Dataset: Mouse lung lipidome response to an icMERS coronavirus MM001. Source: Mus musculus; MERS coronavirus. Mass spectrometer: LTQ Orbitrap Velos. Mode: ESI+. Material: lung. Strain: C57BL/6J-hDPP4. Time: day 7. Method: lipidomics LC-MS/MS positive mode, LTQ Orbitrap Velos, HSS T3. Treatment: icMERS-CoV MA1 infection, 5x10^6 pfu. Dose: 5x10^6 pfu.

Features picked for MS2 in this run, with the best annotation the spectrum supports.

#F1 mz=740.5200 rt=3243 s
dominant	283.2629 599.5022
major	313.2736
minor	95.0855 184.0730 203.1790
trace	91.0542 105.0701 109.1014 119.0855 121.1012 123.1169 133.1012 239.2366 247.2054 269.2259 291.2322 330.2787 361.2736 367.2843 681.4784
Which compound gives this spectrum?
The ion is C41H75NO8P+.
Peak formulas, by exact mass: 95.0855 C7H11+; 119.0855 C9H11+; 184.0730 C5H15NO4P+; 203.1790 C15H23+; 239.2366 C16H31O+; 283.2629 C18H35O2+; 313.2736 C19H37O3+; 330.2787 C22H36NO+; 599.5022 C39H67O4+

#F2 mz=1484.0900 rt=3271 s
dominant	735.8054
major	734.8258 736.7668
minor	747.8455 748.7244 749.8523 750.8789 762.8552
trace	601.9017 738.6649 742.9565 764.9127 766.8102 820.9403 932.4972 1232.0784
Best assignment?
No annotation.

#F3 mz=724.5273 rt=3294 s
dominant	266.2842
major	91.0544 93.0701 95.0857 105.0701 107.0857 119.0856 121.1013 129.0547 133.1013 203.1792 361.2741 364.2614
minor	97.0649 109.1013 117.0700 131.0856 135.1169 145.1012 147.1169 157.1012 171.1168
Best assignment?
The ion is C41H75NO7P+.
Peak formulas, by exact mass: 91.0544 C7H7+; 93.0701 C7H9+; 95.0857 C7H11+; 97.0649 C6H9O+; 105.0701 C8H9+; 107.0857 C8H11+; 109.1013 C8H13+; 117.0700 C9H9+; 119.0856 C9H11+; 121.1013 C9H13+; 129.0547 C6H9O3+; 131.0856 C10H11+; 133.1013 C10H13+; 135.1169 C10H15+; 145.1012 C11H13+; 147.1169 C11H15+; 157.1012 C12H13+; 171.1168 C13H15+; 203.1792 C15H23+; 266.2842 C18H36N+; 361.2741 C23H37O3+

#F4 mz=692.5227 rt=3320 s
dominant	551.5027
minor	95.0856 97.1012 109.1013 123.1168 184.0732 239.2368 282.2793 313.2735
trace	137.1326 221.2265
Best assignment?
The ion is C37H75NO8P+. Likely class: Glycerophospholipids.
Peak formulas, by exact mass: 95.0856 C7H11+; 97.1012 C7H13+; 109.1013 C8H13+; 123.1168 C9H15+; 184.0732 C5H15NO4P+; 239.2368 C16H31O+; 282.2793 C18H36NO+; 313.2735 C19H37O3+; 551.5027 C35H67O4+

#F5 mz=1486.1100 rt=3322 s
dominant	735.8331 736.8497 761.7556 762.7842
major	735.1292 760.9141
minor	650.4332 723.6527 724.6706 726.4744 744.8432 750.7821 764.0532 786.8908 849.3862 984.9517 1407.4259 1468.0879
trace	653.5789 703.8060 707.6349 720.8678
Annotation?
No confident match or formula.

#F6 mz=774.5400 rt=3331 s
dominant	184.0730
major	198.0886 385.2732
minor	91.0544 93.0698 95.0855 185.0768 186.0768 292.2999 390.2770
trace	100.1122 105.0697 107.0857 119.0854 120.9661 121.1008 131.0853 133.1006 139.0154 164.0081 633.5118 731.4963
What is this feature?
The ion is C45H77NO7P+.
Peak formulas, by exact mass: 91.0544 C7H7+; 93.0698 C7H9+; 95.0855 C7H11+; 184.0730 C5H15NO4P+; 198.0886 C6H17NO4P+; 292.2999 C20H38N+

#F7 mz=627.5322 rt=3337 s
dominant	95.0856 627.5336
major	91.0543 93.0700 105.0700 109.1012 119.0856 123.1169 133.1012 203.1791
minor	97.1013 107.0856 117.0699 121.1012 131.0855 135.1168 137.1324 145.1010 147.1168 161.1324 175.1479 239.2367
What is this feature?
C41H71O4+; most likely C41H72O5 as [M+H-H2O]+. No structure assigned.
Peak formulas, by exact mass: 91.0543 C7H7+; 93.0700 C7H9+; 95.0856 C7H11+; 97.1013 C7H13+; 105.0700 C8H9+; 107.0856 C8H11+; 109.1012 C8H13+; 117.0699 C9H9+; 119.0856 C9H11+; 121.1012 C9H13+; 123.1169 C9H15+; 131.0855 C10H11+; 133.1012 C10H13+; 135.1168 C10H15+; 137.1324 C10H17+; 145.1010 C11H13+; 147.1168 C11H15+; 161.1324 C12H17+; 175.1479 C13H19+; 203.1791 C15H23+; 239.2367 C16H31O+; 627.5336 C41H71O4+ (precursor)

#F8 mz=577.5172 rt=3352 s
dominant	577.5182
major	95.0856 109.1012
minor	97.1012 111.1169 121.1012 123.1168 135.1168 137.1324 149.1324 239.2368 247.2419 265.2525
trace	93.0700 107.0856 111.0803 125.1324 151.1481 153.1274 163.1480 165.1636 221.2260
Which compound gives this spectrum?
The ion is C37H69O4+.
Peak formulas, by exact mass: 93.0700 C7H9+; 95.0856 C7H11+; 97.1012 C7H13+; 107.0856 C8H11+; 109.1012 C8H13+; 111.1169 C8H15+; 121.1012 C9H13+; 123.1168 C9H15+; 125.1324 C9H17+; 135.1168 C10H15+; 137.1324 C10H17+; 149.1324 C11H17+; 151.1481 C11H19+; 153.1274 C10H17O+; 163.1480 C12H19+; 165.1636 C12H21+; 221.2260 C16H29+; 239.2368 C16H31O+; 247.2419 C18H31+; 265.2525 C18H33O+; 577.5182 C37H69O4+ (precursor)

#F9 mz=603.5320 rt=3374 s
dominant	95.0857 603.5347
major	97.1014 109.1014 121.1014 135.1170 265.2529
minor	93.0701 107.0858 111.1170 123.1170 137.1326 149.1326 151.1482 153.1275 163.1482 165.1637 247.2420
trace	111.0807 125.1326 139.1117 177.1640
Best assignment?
The ion is C39H71O4+.
Peak formulas, by exact mass: 93.0701 C7H9+; 95.0857 C7H11+; 97.1014 C7H13+; 107.0858 C8H11+; 109.1014 C8H13+; 111.0807 C7H11O+; 111.1170 C8H15+; 121.1014 C9H13+; 123.1170 C9H15+; 125.1326 C9H17+; 135.1170 C10H15+; 137.1326 C10H17+; 139.1117 C9H15O+; 149.1326 C11H17+; 151.1482 C11H19+; 153.1275 C10H17O+; 163.1482 C12H19+; 165.1637 C12H21+; 177.1640 C13H21+; 247.2420 C18H31+; 265.2529 C18H33O+; 603.5347 C39H71O4+ (precursor)

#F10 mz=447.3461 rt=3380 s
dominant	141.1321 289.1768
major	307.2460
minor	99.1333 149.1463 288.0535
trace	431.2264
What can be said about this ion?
Unassigned.

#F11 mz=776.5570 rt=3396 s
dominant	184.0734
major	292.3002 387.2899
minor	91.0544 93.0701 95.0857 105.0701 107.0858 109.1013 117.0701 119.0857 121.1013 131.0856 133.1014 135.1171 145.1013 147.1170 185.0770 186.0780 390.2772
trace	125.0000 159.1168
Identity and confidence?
The ion is C45H79NO7P+. Likely class: Glycerophospholipids.
Peak formulas, by exact mass: 91.0544 C7H7+; 93.0701 C7H9+; 95.0857 C7H11+; 105.0701 C8H9+; 107.0858 C8H11+; 109.1013 C8H13+; 117.0701 C9H9+; 119.0857 C9H11+; 121.1013 C9H13+; 125.0000 C2H6O4P+; 131.0856 C10H11+; 133.1014 C10H13+; 135.1171 C10H15+; 145.1013 C11H13+; 147.1170 C11H15+; 159.1168 C12H15+; 184.0734 C5H15NO4P+; 292.3002 C20H38N+; 387.2899 C25H39O3+

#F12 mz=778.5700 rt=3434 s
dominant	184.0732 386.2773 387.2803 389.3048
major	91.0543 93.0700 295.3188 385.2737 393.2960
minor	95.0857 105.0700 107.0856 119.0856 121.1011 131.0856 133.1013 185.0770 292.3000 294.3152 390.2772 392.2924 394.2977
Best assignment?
The ion is best explained as C45H81NO7P+.
Peak formulas, by exact mass: 91.0543 C7H7+; 93.0700 C7H9+; 95.0857 C7H11+; 105.0700 C8H9+; 107.0856 C8H11+; 119.0856 C9H11+; 121.1011 C9H13+; 131.0856 C10H11+; 133.1013 C10H13+; 184.0732 C5H15NO4P+; 292.3000 C20H38N+; 294.3152 C20H40N+; 389.3048 C25H41O3+

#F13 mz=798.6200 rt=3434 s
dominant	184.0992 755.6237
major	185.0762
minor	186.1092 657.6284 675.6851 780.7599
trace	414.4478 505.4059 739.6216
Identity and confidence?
Unassigned.

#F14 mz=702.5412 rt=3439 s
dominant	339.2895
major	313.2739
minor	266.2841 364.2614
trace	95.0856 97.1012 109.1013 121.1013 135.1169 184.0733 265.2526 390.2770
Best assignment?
The ion is C39H77NO7P+.
Peak formulas, by exact mass: 266.2841 C18H36N+; 313.2739 C19H37O3+; 339.2895 C21H39O3+; 390.2770 C20H41NO4P+

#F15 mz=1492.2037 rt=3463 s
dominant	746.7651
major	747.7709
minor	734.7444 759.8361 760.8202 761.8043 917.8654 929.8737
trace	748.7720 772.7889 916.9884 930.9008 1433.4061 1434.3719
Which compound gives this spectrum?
Unknown.

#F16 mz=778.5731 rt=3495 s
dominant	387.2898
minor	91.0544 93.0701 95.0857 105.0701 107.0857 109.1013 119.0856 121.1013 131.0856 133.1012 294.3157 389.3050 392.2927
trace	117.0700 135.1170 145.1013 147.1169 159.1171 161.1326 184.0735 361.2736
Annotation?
The ion is C45H81NO7P+.
Peak formulas, by exact mass: 91.0544 C7H7+; 93.0701 C7H9+; 95.0857 C7H11+; 105.0701 C8H9+; 107.0857 C8H11+; 109.1013 C8H13+; 117.0700 C9H9+; 119.0856 C9H11+; 121.1013 C9H13+; 131.0856 C10H11+; 133.1012 C10H13+; 135.1170 C10H15+; 145.1013 C11H13+; 147.1169 C11H15+; 294.3157 C20H40N+; 387.2898 C25H39O3+; 389.3050 C25H41O3+

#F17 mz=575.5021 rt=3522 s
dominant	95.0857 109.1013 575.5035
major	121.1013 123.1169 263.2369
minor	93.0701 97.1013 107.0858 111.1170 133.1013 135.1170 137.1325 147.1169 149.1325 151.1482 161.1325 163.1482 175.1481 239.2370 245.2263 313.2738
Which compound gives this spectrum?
C37H67O4+; most likely C37H68O5 as [M+H-H2O]+. No structure assigned. Likely class: Glycerolipids.
Peak formulas, by exact mass: 93.0701 C7H9+; 95.0857 C7H11+; 97.1013 C7H13+; 107.0858 C8H11+; 109.1013 C8H13+; 111.1170 C8H15+; 121.1013 C9H13+; 123.1169 C9H15+; 133.1013 C10H13+; 135.1170 C10H15+; 137.1325 C10H17+; 147.1169 C11H15+; 149.1325 C11H17+; 151.1482 C11H19+; 161.1325 C12H17+; 163.1482 C12H19+; 175.1481 C13H19+; 239.2370 C16H31O+; 245.2263 C18H29+; 263.2369 C18H31O+; 313.2738 C19H37O3+; 575.5035 C37H67O4+ (precursor)

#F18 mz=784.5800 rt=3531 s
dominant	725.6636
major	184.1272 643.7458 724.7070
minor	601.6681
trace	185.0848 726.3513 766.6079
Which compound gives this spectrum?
Unknown.

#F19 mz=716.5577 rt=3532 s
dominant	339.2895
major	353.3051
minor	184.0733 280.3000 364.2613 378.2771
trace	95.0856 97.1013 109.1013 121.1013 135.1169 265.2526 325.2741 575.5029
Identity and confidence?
C40H79NO7P+; most likely C40H78NO7P as [M+H]+. No structure assigned.
Peak formulas, by exact mass: 95.0856 C7H11+; 184.0733 C5H15NO4P+; 280.3000 C19H38N+; 339.2895 C21H39O3+; 353.3051 C22H41O3+

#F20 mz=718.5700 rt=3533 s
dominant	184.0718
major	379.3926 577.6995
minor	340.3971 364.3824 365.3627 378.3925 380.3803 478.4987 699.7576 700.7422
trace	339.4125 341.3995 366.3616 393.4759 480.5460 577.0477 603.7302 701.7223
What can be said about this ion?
ether phosphatidylcholine; PC O-32:1; C40H80NO7P; [M+H]+. Only the total of carbons and double bonds is known.
Peak formulas, by exact mass: 184.0718 C9H12O4+•; 379.3926 C26H51O+; 478.4987 C32H64NO+
